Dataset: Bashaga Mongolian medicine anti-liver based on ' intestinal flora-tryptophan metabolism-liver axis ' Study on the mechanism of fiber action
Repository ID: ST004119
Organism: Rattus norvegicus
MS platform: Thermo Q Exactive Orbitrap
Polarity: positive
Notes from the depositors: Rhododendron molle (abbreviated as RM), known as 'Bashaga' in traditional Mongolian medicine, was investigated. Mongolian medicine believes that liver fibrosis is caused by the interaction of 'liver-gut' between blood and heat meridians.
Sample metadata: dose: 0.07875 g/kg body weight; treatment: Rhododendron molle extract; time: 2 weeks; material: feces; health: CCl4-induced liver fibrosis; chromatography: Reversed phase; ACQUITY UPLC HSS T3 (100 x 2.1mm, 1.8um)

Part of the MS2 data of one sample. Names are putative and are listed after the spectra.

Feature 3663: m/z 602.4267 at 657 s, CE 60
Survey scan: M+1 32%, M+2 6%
{53.039 5.9 "C4H5+"; 55.055 7.7 "C4H7+"; 57.071 70.6 "C4H9+"; 59.050 16.2 "C3H7O+"; 67.055 2.3; 69.071 5.6 "C5H9+"; 71.086 28.9 "C5H11+"; 78.047 2.3; 79.055 5.7 "C6H7+"; 81.071 3.1; 85.102 15.0 "C6H13+"; 87.045 51.8 "C4H7O2+"; 89.060 16.7; 91.055 36.4 "C7H7+"; 93.071 12.4 "C7H9+"; 95.050 12.0 "C6H7O+"; 103.039 100.0 "C4H7O3+"; 105.070 12.4 "C8H9+"; 107.050 8.1 "C7H7O+"; 107.086 5.7 "C8H11+"; 117.070 8.1 "C9H9+"; 119.086 5.9 "C9H11+"; 121.065 28.8 "C8H9O+"; 131.071 15.1 "C6H11O3+"; 131.085 5.9 "C10H11+"; 133.086 7.7; 135.081 10.2 "C9H11O+"; 147.066 3.1; 147.081 2.7; 165.092 13.1 "C10H13O2+"; 175.097 8.3 "C8H15O4+"; 179.107 2.4; 209.117 2.2; 285.169 2.1; 289.254 11.0 "C20H33O+"; 333.278 6.5}
Feature 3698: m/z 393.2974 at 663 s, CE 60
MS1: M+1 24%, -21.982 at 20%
{54.987 4.0; 55.055 6.5 "C4H7+"; 57.071 5.2 "C4H9+"; 60.967 4.2; 67.055 9.8 "C5H7+"; 69.071 8.7 "C5H9+"; 79.055 12.1 "C6H7+"; 81.071 23.6 "C6H9+"; 91.055 12.0 "C7H7+"; 93.071 6.3 "C7H9+"; 95.086 20.1 "C7H11+"; 105.071 9.3 "C8H9+"; 107.086 5.6 "C8H11+"; 109.102 8.6 "C8H13+"; 119.086 6.8 "C9H11+"; 121.102 5.9 "C9H13+"; 133.101 5.9 "C10H13+"; 177.164 6.1; 393.297 100.0 "C22H42NaO4+ precursor"}
Feature 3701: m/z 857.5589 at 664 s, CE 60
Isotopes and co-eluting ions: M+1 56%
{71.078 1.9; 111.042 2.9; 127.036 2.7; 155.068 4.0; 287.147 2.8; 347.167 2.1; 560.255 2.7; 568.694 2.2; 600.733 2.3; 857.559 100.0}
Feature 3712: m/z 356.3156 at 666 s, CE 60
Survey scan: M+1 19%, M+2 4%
{55.055 24.4 "C4H7+"; 57.071 8.4 "C4H9+"; 67.055 5.2 "C5H7+"; 71.086 3.8; 72.082 100.0 "C4H10N+"; 81.071 3.7; 95.086 3.1; 118.087 22.8 "C5H12NO2+"}
Feature 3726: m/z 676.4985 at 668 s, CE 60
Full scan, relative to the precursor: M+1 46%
{55.055 11.7 "C4H7+"; 57.071 96.2 "C4H9+"; 65.039 2.7; 67.055 2.6; 71.086 38.6 "C5H11+"; 79.055 3.8; 85.102 20.1 "C6H13+"; 87.045 11.9 "C4H7O2+"; 89.060 100.0; 91.055 55.1 "C7H7+"; 93.070 12.6 "C7H9+"; 95.050 11.6 "C6H7O+"; 95.086 2.9; 103.054 3.4; 105.045 3.4; 105.070 4.7 "C8H9+"; 107.049 9.5 "C7H7O+"; 107.086 3.6; 117.070 12.6 "C9H9+"; 119.049 3.1; 119.085 4.0; 121.065 30.8 "C8H9O+"; 131.071 3.3; 131.086 4.1 "C10H11+"; 133.086 46.7; 136.051 2.7; 145.101 3.3; 147.080 8.3 "C10H11O+"; 149.096 4.3 "C10H13O+"; 165.091 11.6 "C10H13O2+"; 177.113 2.8; 289.252 29.4; 323.259 2.6; 333.277 15.9; 404.449 3.0; 447.350 3.1}
Feature 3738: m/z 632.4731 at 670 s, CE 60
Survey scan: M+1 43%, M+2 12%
{53.039 4.0; 55.055 14.0 "C4H7+"; 56.987 2.6; 57.071 96.6 "C4H9+"; 59.050 3.9; 67.055 5.6 "C5H7+"; 69.071 6.2 "C5H9+"; 71.086 43.4 "C5H11+"; 73.065 3.2; 79.055 5.0 "C6H7+"; 81.071 4.1 "C6H9+"; 85.102 19.6 "C6H13+"; 87.045 12.7 "C4H7O2+"; 89.060 100.0; 91.055 53.7 "C7H7+"; 93.070 15.1 "C7H9+"; 95.050 18.0 "C6H7O+"; 95.086 6.3 "C7H11+"; 103.055 7.0 "C8H7+"; 104.062 2.9; 105.070 15.2 "C8H9+"; 107.050 13.5 "C7H7O+"; 117.070 16.8 "C9H9+"; 119.050 3.6; 119.086 7.0 "C9H11+"; 121.065 28.7 "C8H9O+"; 131.085 5.4 "C10H11+"; 133.086 44.0; 146.098 3.5; 147.080 4.4; 165.091 14.1 "C10H13O2+"; 177.112 3.6; 289.252 25.7; 333.277 21.0; 584.919 3.3}
Feature 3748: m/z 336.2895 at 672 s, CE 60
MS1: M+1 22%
{55.019 5.2 "C3H3O+"; 55.055 23.0 "C4H7+"; 57.034 2.1; 57.071 5.9 "C4H9+"; 67.055 20.3 "C5H7+"; 69.071 12.3 "C5H9+"; 71.086 14.8 "C5H11+"; 72.045 100.0 "C3H6NO+"; 79.055 16.2 "C6H7+"; 81.071 26.0 "C6H9+"; 83.086 2.0; 91.055 13.8 "C7H7+"; 93.070 17.5 "C7H9+"; 95.050 7.5 "C6H7O+"; 95.086 16.3 "C7H11+"; 99.081 7.2 "C6H11O+"; 100.076 5.7 "C5H10NO+"; 105.070 6.5 "C8H9+"; 107.086 5.4 "C8H11+"; 109.065 15.1 "C7H9O+"; 109.102 3.0; 114.092 5.2 "C6H12NO+"; 119.086 2.2; 121.102 2.0; 128.107 2.0; 156.138 2.2; 165.127 11.2 "C11H17O+ (loss of C10H21NO)"; 212.163 2.0; 238.217 28.8; 291.232 21.7 "C19H31O2+ (loss of C2H7N)"; 336.290 14.2 "C21H38NO2+ precursor"}
Feature 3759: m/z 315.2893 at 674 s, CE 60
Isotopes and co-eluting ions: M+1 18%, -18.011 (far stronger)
{53.040 3.0; 55.055 100.0 "C4H7+"; 57.071 48.0 "C4H9+"; 59.050 2.4; 67.055 40.9 "C5H7+"; 69.071 82.5 "C5H9+"; 71.086 18.4 "C5H11+"; 79.055 31.7 "C6H7+"; 81.071 39.4 "C6H9+"; 83.050 5.1 "C5H7O+"; 83.086 29.0 "C6H11+"; 85.102 5.5 "C6H13+"; 91.055 19.5 "C7H7+"; 93.071 39.1 "C7H9+"; 95.050 4.7 "C6H7O+"; 95.086 31.5 "C7H11+"; 97.065 10.2 "C6H9O+"; 97.102 23.1 "C7H13+"; 105.070 3.4; 107.086 19.0 "C8H11+"; 109.102 10.5 "C8H13+"; 111.081 4.3 "C7H11O+"; 111.117 2.4; 119.086 3.0; 121.102 16.4 "C9H13+ (loss of C10H26O3)"; 123.117 3.8; 125.096 3.9; 135.117 11.7 "C10H15+ (loss of C9H24O3)"; 149.133 13.2 "C11H17+ (loss of C8H22O3)"; 163.148 4.2 "C12H19+ (loss of C7H20O3)"; 177.164 3.4; 181.159 2.5; 186.890 2.5; 191.180 2.9; 209.995 2.4; 247.242 9.7}
Feature 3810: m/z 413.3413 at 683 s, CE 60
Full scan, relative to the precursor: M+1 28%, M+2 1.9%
{55.055 58.7 "C4H7+"; 57.071 20.7 "C4H9+"; 67.055 32.3 "C5H7+"; 69.071 55.9 "C5H9+"; 79.055 54.8 "C6H7+"; 81.071 40.3 "C6H9+"; 83.086 20.2 "C6H11+"; 91.055 92.5 "C7H7+"; 93.070 43.1 "C7H9+"; 95.050 27.4 "C6H7O+"; 95.086 31.4 "C7H11+"; 105.070 100.0 "C8H9+"; 107.086 32.5 "C8H11+"; 117.070 14.1 "C9H9+"; 119.086 42.4 "C9H11+"; 121.065 73.7 "C8H9O+"; 131.085 35.1 "C10H11+"; 133.065 23.3 "C9H9O+"; 133.101 16.8 "C10H13+"; 135.081 19.5 "C9H11O+"; 143.086 18.4 "C11H11+"; 145.101 21.3 "C11H13+"; 147.117 22.4 "C11H15+"; 149.096 14.5 "C10H13O+"; 157.101 18.0 "C12H13+"; 159.081 50.7 "C11H11O+"; 173.097 16.0 "C12H13O+"; 175.112 38.4 "C12H15O+"; 215.143 35.3; 229.159 35.4 "C16H21O+ (loss of C12H24O)"; 233.153 14.2; 241.158 13.9; 247.169 43.9; 259.170 34.1 "C17H23O2+ (loss of C11H22)"; 301.215 22.6; 413.341 88.2 "C28H45O2+ precursor"}
Feature 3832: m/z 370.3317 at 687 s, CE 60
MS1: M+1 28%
{55.055 6.5 "C4H7+"; 57.071 13.9 "C4H9+"; 67.055 6.0 "C5H7+"; 69.071 11.9 "C5H9+"; 71.086 5.5 "C5H11+"; 79.055 2.2; 81.071 4.9 "C6H9+"; 83.086 2.1; 86.097 100.0 "C5H12N+"; 95.086 5.4 "C7H11+"; 132.102 27.8 "C6H14NO2+"}
Feature 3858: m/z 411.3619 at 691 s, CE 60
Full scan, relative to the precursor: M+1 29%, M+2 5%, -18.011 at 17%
{55.055 45.2 "C4H7+"; 67.055 70.3 "C5H7+"; 69.071 38.6 "C5H9+"; 79.055 47.6 "C6H7+"; 81.071 81.8 "C6H9+"; 83.086 9.4 "C6H11+"; 91.055 47.4 "C7H7+"; 93.070 52.8 "C7H9+"; 95.050 10.3 "C6H7O+"; 95.086 100.0 "C7H11+"; 105.070 70.1 "C8H9+"; 107.086 56.4 "C8H11+"; 109.102 60.9 "C8H13+"; 117.070 12.2 "C9H9+"; 119.086 53.6 "C9H11+"; 121.101 36.1 "C9H13+"; 123.117 17.6 "C9H15+"; 131.086 13.9 "C10H11+"; 133.101 41.4 "C10H13+"; 135.117 21.4 "C10H15+"; 145.101 13.8 "C11H13+"; 147.117 21.0 "C11H15+"; 149.133 14.2 "C11H17+"; 159.117 12.5 "C12H15+"; 161.132 16.4 "C12H17+"; 163.148 12.5 "C12H19+"; 173.133 9.2 "C13H17+"; 175.148 15.3 "C13H19+"; 177.164 11.4 "C13H21+"; 187.148 10.9 "C14H19+"; 189.163 9.7; 191.180 8.1 "C14H23+"; 201.164 9.5; 203.180 18.0 "C15H23+"; 215.180 8.4 "C16H23+ (loss of C13H24O)"; 411.362 10.0 "C29H47O+ precursor"}
Feature 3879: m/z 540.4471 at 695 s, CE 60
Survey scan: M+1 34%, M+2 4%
{55.055 8.4 "C4H7+"; 57.071 70.7 "C4H9+"; 59.050 2.3; 67.055 3.9; 69.071 5.5 "C5H9+"; 71.086 43.1 "C5H11+"; 73.066 4.8 "C4H9O+"; 75.955 2.1; 81.071 3.5; 83.086 2.6; 85.102 19.5 "C6H13+"; 87.045 3.7; 89.060 100.0; 95.086 3.7; 117.091 3.4; 133.086 32.5; 177.112 2.9; 284.293 2.5; 364.865 2.6; 521.194 3.3}
Feature 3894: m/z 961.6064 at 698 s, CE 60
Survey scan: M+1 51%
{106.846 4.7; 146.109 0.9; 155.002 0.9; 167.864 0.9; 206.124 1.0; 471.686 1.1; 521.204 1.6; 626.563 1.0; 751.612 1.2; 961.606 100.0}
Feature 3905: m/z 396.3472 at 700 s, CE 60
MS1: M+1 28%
{55.055 10.5 "C4H7+"; 67.055 7.3 "C5H7+"; 69.071 14.9 "C5H9+"; 79.055 4.7 "C6H7+"; 81.071 5.6 "C6H9+"; 83.086 2.7; 86.097 100.0 "C5H12N+"; 93.070 4.3 "C7H9+"; 95.086 4.2 "C7H11+"; 132.102 28.5 "C6H14NO2+"}
Feature 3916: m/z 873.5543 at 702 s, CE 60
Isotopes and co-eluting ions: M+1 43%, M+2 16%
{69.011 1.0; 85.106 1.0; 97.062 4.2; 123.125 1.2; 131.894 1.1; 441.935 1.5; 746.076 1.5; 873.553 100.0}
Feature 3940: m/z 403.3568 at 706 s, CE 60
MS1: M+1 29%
{55.019 2.1; 55.055 13.5 "C4H7+"; 57.071 7.9 "C4H9+"; 65.039 3.3; 67.055 8.5 "C5H7+"; 69.071 7.5 "C5H9+"; 71.086 2.7; 83.086 2.5; 95.050 8.6 "C6H7O+"; 111.045 3.3; 123.044 100.0 "C7H7O2+"; 137.060 2.3}
Feature 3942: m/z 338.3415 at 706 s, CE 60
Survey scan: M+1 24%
{55.019 6.6 "C3H3O+"; 55.055 100.0 "C4H7+"; 57.071 64.0 "C4H9+"; 58.066 3.0; 67.055 30.3 "C5H7+"; 69.071 71.0 "C5H9+"; 71.086 20.9 "C5H11+"; 72.045 3.2; 72.082 3.6; 79.055 17.1 "C6H7+"; 81.071 30.5 "C6H9+"; 83.050 3.4; 83.086 38.4 "C6H11+"; 85.102 8.9 "C6H13+"; 86.061 8.3 "C4H8NO+"; 91.055 2.9; 93.070 17.6 "C7H9+"; 95.086 27.8 "C7H11+"; 97.065 10.2 "C6H9O+"; 97.102 29.2 "C7H13+"; 100.076 8.3 "C5H10NO+"; 107.086 12.3 "C8H11+"; 109.102 8.7 "C8H13+"; 111.081 10.6 "C7H11O+"; 111.117 9.6 "C8H15+"; 114.092 8.4 "C6H12NO+"; 121.102 12.2 "C9H13+"; 123.117 4.0; 125.096 2.7; 128.107 6.8 "C7H14NO+"; 135.117 11.2 "C10H15+"; 149.132 8.0 "C11H17+ (loss of C11H27NO)"; 163.148 4.0; 303.304 4.0; 321.315 2.8; 338.342 10.2 "C22H44NO+ precursor"}
Feature 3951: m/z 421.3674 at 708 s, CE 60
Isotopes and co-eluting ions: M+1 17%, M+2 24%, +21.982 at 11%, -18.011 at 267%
{55.055 12.0 "C4H7+"; 57.071 9.0 "C4H9+"; 65.039 2.0; 67.055 10.3 "C5H7+"; 69.071 5.8 "C5H9+"; 71.086 2.8; 95.050 7.9 "C6H7O+"; 123.044 100.0 "C7H7O2+"; 403.356 4.7}

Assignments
3663 (602.4267): C32H60NO9+; most likely C32H56O9 as [M+NH4]+. No structure assigned. Class: Phenol ethers.
Possible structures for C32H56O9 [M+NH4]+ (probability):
- CCCCCCCCCCCCc1ccc(OCCOCCOCCOCCOCCOCCOCC(=O)O)cc1 (in silico) (0.19)
- CCCCCCCCCCc1ccc(OCCOCCOCCOCCOCCOCCOCCC(=O)OC)cc1 (in silico) (0.03)
- none of these (0.78)
3698 (393.2974): C22H42NaO4+; most likely C22H42O4 as [M+Na]+. No structure assigned.
Possible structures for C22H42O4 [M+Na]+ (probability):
- Dioctyl adipate, CCCCCCCCOC(=O)CCCCC(=O)OCCCCCCCC (0.06)
- Di(2-ethylhexyl) adipate, CCCCC(CC)COC(=O)CCCCC(=O)OCC(CC)CCCC (0.04)
- none of these (0.90)
3701 (857.5589): No confident match or formula.
3712 (356.3156): C21H42NO3+; most likely C21H41NO3 as [M+H]+. No structure assigned. Class: Carboxylic acids and derivatives.
Possible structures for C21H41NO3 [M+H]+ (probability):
- N-Palmitoyl valine, CCCCCCCCCCCCCCCC(=O)NC(C(=O)O)C(C)C (0.30)
- 2-(hexadecanoylamino)pentanoic acid, CCCCCCCCCCCCCCCC(=O)NC(CCC)C(=O)O (0.04)
- none of these (0.66)
3726 (676.4985): C36H70NO10+; most likely C36H66O10 as [M+NH4]+. No structure assigned.
Possible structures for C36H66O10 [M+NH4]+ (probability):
- CCCCCCCCCCCCc1ccc(OCCOCCOCCOCCOCCOCCOCCOCCOCCO)cc1 (0.47)
- CCCCCCCCCCc1ccc(OCCCCOCCOCCOCCOCCOCCOCCOCCOCCO)cc1 (in silico) (0.03)
- none of these (0.50)
3738 (632.4731): C34H66NO9+; most likely C34H62O9 as [M+NH4]+. No structure assigned. Class: Phenol ethers.
Possible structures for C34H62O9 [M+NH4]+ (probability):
- CCCCCCCCCCCCc1ccc(OCCOCCOCCOCCOCCOCCOCCOCCO)cc1 (in silico) (0.15)
- CCCCCCCCCCc1ccc(OCCCCOCCOCCOCCOCCOCCOCCOCCO)cc1 (in silico) (0.03)
- none of these (0.82)
3748 (336.2895): Composition C21H38NO2+; not identified further.
3759 (315.2893): C19H39O3+; most likely C19H38O3 as [M+H]+. No structure assigned. Class: Fatty Acyls.
Possible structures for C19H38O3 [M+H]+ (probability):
- methyl (9R)-9-hydroxyoctadecanoate, CCCCCCCCCC(O)CCCCCCCC(=O)OC (0.05)
- methyl 11-hydroxyoctadecanoate, CCCCCCCC(O)CCCCCCCCCC(=O)OC (0.04)
- methyl 10-hydroxyoctadecanoate, CCCCCCCCC(O)CCCCCCCCC(=O)OC (0.04)
- methyl 8-hydroxyoctadecanoate, CCCCCCCCCCC(O)CCCCCCC(=O)OC (0.04)
- none of these (0.83)
3810 (413.3413): Composition C28H45O2+; not identified further.
3832 (370.3317): C22H44NO3+; most likely C22H43NO3 as [M+H]+. No structure assigned.
Possible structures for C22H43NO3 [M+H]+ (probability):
- Leu-C16:0, CCCCCCCCCCCCCCCC(=O)NC(CC(C)C)C(=O)O (0.30)
- N-Palmitoyl isoleucine, CCCCCCCCCCCCCCCC(=O)NC(C(=O)O)C(C)CC (0.09)
- none of these (0.61)
3858 (411.3619): Composition C29H47O+; not identified further.
3879 (540.4471): C28H62NO8+; most likely C28H58O8 as [M+NH4]+. No structure assigned.
Possible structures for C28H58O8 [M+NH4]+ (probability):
- CCCCCCCCCCCCCCOCCOCCOCCOCCOCCOCCOCCO (0.48)
- none of these (0.52)
3894 (961.6064): Not annotated.
3905 (396.3472): C24H46NO3+; most likely C24H45NO3 as [M+H]+. No structure assigned.
3916 (873.5543): Unassigned.
3940 (403.3568): Composition C27H47O2+; not identified further.
Possible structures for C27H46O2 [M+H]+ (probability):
- 2-henicos-1-enylbenzene-1,3-diol, CCCCCCCCCCCCCCCCCCCC=Cc1c(O)cccc1O (0.14)
- CCCCCCCCCCCCCCCCCCCCCC1=CC(=O)C=CC1=O (in silico) (0.05)
- none of these (0.81)
3942 (338.3415): Composition C22H44NO+; not identified further. Class: Fatty Acyls.
3951 (421.3674): C27H49O3+; most likely C27H48O3 as [M+H]+. No structure assigned.
Possible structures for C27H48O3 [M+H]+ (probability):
- 5-(2-hydroxyhenicosyl)benzene-1,3-diol, CCCCCCCCCCCCCCCCCCCC(O)Cc1cc(O)cc(O)c1 (in silico) (0.14)
- (2,4-didecoxyphenyl)methanol, CCCCCCCCCCOc1ccc(CO)c(OCCCCCCCCCC)c1 (0.04)
- CCCCCCC(O)CCCCCCCCCCCCCCc1cc(O)cc(O)c1 (in silico) (0.03)
- none of these (0.79)
